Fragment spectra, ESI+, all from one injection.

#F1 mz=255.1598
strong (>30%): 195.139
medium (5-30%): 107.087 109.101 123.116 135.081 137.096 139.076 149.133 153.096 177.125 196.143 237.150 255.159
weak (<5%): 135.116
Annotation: The ion is C14H23O4+. RT = 385 s.
Annotated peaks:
135.081: C9H11O+
137.096: C9H13O+
139.076: C8H11O2+
149.133: C11H17+
195.139: C12H19O2+ (loss of C2H4O2)
237.150: C14H21O3+ (loss of H2O)
255.159: C14H23O4+ (precursor)

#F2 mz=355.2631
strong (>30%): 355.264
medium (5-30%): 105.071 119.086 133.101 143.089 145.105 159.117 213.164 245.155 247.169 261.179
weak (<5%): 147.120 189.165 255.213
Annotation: The ion is C24H35O2+. RT = 402 s.
Annotated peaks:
105.071: C8H9+
119.086: C9H11+
133.101: C10H13+
159.117: C12H15+
189.165: C14H21+
213.164: C16H21+
245.155: C16H21O2+
247.169: C16H23O2+
255.213: C19H27+
355.264: C24H35O2+ (precursor)

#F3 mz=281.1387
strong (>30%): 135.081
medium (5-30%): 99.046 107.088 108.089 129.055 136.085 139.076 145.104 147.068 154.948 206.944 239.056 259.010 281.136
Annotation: The ion is C15H21O5+. RT = 447 s.
Annotated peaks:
129.055: C6H9O3+
135.081: C9H11O+
139.076: C8H11O2+

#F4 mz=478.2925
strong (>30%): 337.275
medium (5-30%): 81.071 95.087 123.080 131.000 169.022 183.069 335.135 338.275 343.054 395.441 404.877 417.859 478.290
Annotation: Fragments are those of a lysophosphatidylethanolamine. Mass fits LPE 18:2, C23H44NO7P, as [M+H]+. The chain is known only by its carbons and double bonds. RT = 477 s.
Annotated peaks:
81.071: C6H9+
95.087: C7H11+
337.275: C21H37O3+
478.290: C23H45NO7P+ (precursor)

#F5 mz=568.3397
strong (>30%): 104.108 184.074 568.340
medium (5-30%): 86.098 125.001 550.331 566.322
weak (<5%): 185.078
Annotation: [M+H]+ of LPC 22:6, C30H50NO7P (rule-based lipid annotation). The chain is known only by its carbons and double bonds. RT = 490 s.
Annotated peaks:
104.108: C5H14NO+
125.001: C2H6O4P+
184.074: C5H15NO4P+
550.331: C30H49NO6P+ (loss of H2O)
568.340: C30H51NO7P+ (precursor)

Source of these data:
Organism: Mus musculus
Mass spectrometer: maXis 4G
Setting: specific-pathogen-free
Extract: methanol
Dose: 10x dilution
Material: portal vein blood plasma
Dataset: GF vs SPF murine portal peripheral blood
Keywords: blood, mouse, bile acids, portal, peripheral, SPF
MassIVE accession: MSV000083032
